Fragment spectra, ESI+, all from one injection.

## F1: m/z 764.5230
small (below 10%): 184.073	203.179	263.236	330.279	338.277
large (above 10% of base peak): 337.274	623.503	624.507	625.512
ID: The ion is C43H75NO8P+. RT 10.5 min.
Peaks:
  184.073 = C5H15NO4P+
  203.179 = C15H23+
  263.236 = C18H31O+
  330.279 = C22H36NO+
  337.274 = C21H37O3+
  623.503 = C41H67O4+ (loss of C2H8NO4P)

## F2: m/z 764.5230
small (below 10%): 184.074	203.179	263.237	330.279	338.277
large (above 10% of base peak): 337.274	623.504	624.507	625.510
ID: The ion is C43H75NO8P+. RT 10.5 min.
Peaks:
  184.074 = C5H15NO4P+
  203.179 = C15H23+
  263.237 = C18H31O+
  330.279 = C22H36NO+
  337.274 = C21H37O3+
  623.504 = C41H67O4+ (loss of C2H8NO4P)

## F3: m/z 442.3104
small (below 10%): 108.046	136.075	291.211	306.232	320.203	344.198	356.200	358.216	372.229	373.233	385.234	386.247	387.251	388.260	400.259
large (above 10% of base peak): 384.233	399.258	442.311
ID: Not annotated. RT 10.5 min.

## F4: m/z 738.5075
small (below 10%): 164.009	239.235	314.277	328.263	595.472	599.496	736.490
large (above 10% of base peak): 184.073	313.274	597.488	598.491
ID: The ion is C41H73NO8P+. RT 10.6 min.
Peaks:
  184.073 = C5H15NO4P+
  313.274 = C19H37O3+
  597.488 = C39H65O4+ (loss of C2H8NO4P)

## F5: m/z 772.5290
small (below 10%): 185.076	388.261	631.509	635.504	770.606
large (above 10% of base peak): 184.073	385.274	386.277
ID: The ion is C45H75NO7P+. RT 10.6 min.
Peaks:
  184.073 = C5H15NO4P+
  385.274 = C25H37O3+
  388.261 = C20H39NO4P+
  631.509 = C43H67O3+ (loss of C2H8NO4P)

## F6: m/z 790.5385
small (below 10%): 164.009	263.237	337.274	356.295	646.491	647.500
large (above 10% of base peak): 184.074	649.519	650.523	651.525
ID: The ion is C45H77NO8P+. RT 10.6 min.
Peaks:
  184.074 = C5H15NO4P+
  263.237 = C18H31O+
  337.274 = C21H37O3+
  356.295 = C24H38NO+
  647.500 = C36H72O7P+ (loss of C9H5NO)
  649.519 = C43H69O4+ (loss of C2H8NO4P)

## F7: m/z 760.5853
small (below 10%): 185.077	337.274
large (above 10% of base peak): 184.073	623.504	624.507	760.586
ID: Lipid: PC 34:1 (C42H82NO8P, [M+H]+). RT 10.7 min.
Peaks:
  184.073 = C5H15NO4P+
  337.274 = C21H37O3+
  760.586 = C42H83NO8P+ precursor

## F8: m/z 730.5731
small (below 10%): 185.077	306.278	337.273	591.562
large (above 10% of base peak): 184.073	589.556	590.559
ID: The ion is C41H81NO7P+. Likely class: Glycerophospholipids. RT 10.8 min.
Peaks:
  184.073 = C5H15NO4P+
  337.273 = C21H37O3+
  589.556 = C39H73O3+ (loss of C2H8NO4P)

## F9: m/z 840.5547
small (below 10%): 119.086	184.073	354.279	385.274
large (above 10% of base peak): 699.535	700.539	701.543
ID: [M+H]+ of PE 44:10, C49H78NO8P (rule-based lipid annotation). RT 10.8 min.
Peaks:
  119.086 = C9H11+
  354.279 = C24H36NO+
  385.274 = C25H37O3+
  699.535 = C47H71O4+ (loss of C2H8NO4P)

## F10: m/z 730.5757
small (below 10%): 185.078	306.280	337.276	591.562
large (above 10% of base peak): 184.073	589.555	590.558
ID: The ion is C41H81NO7P+. RT 10.8 min.
Peaks:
  184.073 = C5H15NO4P+
  306.280 = C20H36NO+
  589.555 = C39H73O3+ (loss of C2H8NO4P)

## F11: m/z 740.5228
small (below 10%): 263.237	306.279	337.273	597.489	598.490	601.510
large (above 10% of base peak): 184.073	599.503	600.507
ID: The ion is C41H75NO8P+. RT 10.8 min.
Peaks:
  184.073 = C5H15NO4P+
  263.237 = C18H31O+
  306.279 = C20H36NO+
  337.273 = C21H37O3+
  597.489 = C39H65O4+ (loss of C2H10NO4P)
  599.503 = C39H67O4+ (loss of C2H8NO4P)

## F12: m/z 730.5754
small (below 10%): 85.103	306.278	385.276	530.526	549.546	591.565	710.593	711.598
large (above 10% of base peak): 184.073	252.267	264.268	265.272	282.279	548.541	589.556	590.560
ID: No confident match or formula. RT 11.1 min.

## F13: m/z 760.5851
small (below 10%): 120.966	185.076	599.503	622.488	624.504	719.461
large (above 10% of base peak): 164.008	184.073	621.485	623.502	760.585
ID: [M+H]+ of PC 34:1, C42H82NO8P (rule-based lipid annotation). RT 11.1 min.
Peaks:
  184.073 = C5H15NO4P+
  599.503 = C39H67O4+ (loss of C3H16NO4P)
  621.485 = C34H70O7P+ (loss of C8H13NO)
  623.502 = C34H72O7P+ (loss of C8H11NO)
  760.585 = C42H83NO8P+ precursor

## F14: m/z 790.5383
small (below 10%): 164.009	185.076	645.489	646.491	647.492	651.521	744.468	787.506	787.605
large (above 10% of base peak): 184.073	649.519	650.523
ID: The ion is C45H77NO8P+. RT 11.2 min.
Peaks:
  184.073 = C5H15NO4P+
  645.489 = C43H65O4+ (loss of C2H12NO4P)
  649.519 = C43H69O4+ (loss of C2H8NO4P)

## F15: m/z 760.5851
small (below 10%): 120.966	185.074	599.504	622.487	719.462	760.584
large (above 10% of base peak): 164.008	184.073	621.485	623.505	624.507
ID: phosphatidylcholine; PC 34:1; C42H82NO8P; [M+H]+. Only the total of carbons and double bonds is known. RT 11.3 min.
Peaks:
  184.073 = C5H15NO4P+
  599.504 = C39H67O4+ (loss of C3H16NO4P)
  621.485 = C34H70O7P+ (loss of C8H13NO)
  623.505 = C41H67O4+ (loss of CH16NO4P)
  760.584 = C42H83NO8P+ precursor

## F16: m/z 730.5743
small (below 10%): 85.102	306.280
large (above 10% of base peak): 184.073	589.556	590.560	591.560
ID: The ion is C41H81NO7P+. RT 11.3 min.
Peaks:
  184.073 = C5H15NO4P+
  306.280 = C20H36NO+
  589.556 = C39H73O3+ (loss of C2H8NO4P)

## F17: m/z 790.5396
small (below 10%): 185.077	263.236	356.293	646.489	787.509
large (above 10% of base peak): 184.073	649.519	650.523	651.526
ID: The ion is C45H77NO8P+. RT 11.3 min.
Peaks:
  184.073 = C5H15NO4P+
  649.519 = C43H69O4+ (loss of C2H8NO4P)

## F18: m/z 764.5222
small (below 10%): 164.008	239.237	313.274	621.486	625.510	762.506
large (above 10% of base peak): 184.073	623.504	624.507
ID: The ion is C43H75NO8P+. RT 11.3 min.
Peaks:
  184.073 = C5H15NO4P+
  239.237 = C16H31O+
  313.274 = C19H37O3+
  621.486 = C34H70O7P+ (loss of C9H5NO)
  623.504 = C41H67O4+ (loss of C2H8NO4P)

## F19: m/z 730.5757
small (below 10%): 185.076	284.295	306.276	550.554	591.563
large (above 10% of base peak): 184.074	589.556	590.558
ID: The ion is C41H81NO7P+. RT 11.3 min.
Peaks:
  184.074 = C5H15NO4P+
  284.295 = C18H38NO+
  589.556 = C39H73O3+ (loss of C2H8NO4P)

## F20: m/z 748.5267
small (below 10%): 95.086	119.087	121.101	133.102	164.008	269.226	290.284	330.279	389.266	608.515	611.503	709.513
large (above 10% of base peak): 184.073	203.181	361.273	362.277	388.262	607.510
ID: The ion is C43H75NO7P+. Likely class: Glycerophospholipids. RT 11.3 min.
Peaks:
  95.086 = C7H11+
  121.101 = C9H13+
  184.073 = C5H15NO4P+
  203.181 = C15H23+
  269.226 = C20H29+
  290.284 = C20H36N+
  330.279 = C22H36NO+
  361.273 = C23H37O3+
  388.262 = C20H39NO4P+
  607.510 = C41H67O3+ (loss of C2H8NO4P)

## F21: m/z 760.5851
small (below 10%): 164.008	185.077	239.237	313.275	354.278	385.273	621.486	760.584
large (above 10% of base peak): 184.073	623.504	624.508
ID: Level 3: PC 34:1 | C42H82NO8P | [M+H]+. RT 11.3 min.
Peaks:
  184.073 = C5H15NO4P+
  239.237 = C16H31O+
  313.275 = C19H37O3+
  354.278 = C17H41NO4P+
  621.486 = C34H70O7P+ (loss of C8H13NO)
  760.584 = C42H83NO8P+ precursor

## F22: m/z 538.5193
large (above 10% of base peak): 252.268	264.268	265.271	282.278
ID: Head-group and chain ions give ceramide: Cer 18:1;O2/16:0, C34H67NO3, [M+H]+. Double-bond positions are not determined. RT 11.4 min.
Peaks:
  252.268 = C17H34N+
  264.268 = C18H34N+

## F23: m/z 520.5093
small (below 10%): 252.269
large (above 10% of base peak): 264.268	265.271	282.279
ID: Cer 18:1;O2/16:0, C34H67NO3, [M+H-H2O]+; ceramide by its class-specific fragments. RT 11.4 min.
Peaks:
  252.269 = C17H34N+
  264.268 = C18H34N+
  282.279 = C18H36NO+

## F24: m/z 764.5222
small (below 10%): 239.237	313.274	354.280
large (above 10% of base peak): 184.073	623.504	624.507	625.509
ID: The ion is C43H75NO8P+. RT 11.4 min.
Peaks:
  184.073 = C5H15NO4P+
  239.237 = C16H31O+
  313.274 = C19H37O3+
  354.280 = C24H36NO+
  623.504 = C41H67O4+ (loss of C2H8NO4P)

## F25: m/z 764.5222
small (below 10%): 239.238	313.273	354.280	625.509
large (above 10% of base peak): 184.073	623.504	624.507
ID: The ion is C43H75NO8P+. RT 11.4 min.
Peaks:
  184.073 = C5H15NO4P+
  239.238 = C16H31O+
  354.280 = C24H36NO+
  623.504 = C41H67O4+ (loss of C2H8NO4P)

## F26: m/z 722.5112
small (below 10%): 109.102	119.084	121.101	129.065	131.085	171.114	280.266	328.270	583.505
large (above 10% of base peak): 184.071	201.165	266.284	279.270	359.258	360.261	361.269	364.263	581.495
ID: The ion is C41H73NO7P+. RT 11.6 min.
Peaks:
  109.102 = C8H13+
  121.101 = C9H13+
  131.085 = C10H11+
  201.165 = C15H21+
  266.284 = C18H36N+
  359.258 = C23H35O3+
  581.495 = C39H65O3+ (loss of C2H8NO4P)

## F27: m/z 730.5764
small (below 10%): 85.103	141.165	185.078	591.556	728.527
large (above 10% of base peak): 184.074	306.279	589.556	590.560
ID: Precursor ion composition C41H81NO7P+; no structure assigned. RT 11.6 min.
Peaks:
  141.165 = C10H21+
  184.074 = C5H15NO4P+
  306.279 = C20H36NO+
  589.556 = C39H73O3+ (loss of C2H8NO4P)

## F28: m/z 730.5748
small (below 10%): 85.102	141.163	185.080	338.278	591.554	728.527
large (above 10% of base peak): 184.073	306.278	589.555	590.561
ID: The ion is C41H81NO7P+. RT 11.6 min.
Peaks:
  141.163 = C10H21+
  184.073 = C5H15NO4P+
  589.555 = C39H73O3+ (loss of C2H8NO4P)

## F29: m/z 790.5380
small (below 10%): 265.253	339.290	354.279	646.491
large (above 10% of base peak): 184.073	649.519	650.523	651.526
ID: The ion is C45H77NO8P+. RT 11.7 min.
Peaks:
  184.073 = C5H15NO4P+
  265.253 = C18H33O+
  339.290 = C21H39O3+
  354.279 = C24H36NO+
  649.519 = C43H69O4+ (loss of C2H8NO4P)

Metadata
Source given for the study: food metagenome
Acquired on: maXis
Setting: food
Material: adult mouse; meat
Food type: Mouse
Method: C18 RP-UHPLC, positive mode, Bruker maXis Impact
Extract: ethanol
Project: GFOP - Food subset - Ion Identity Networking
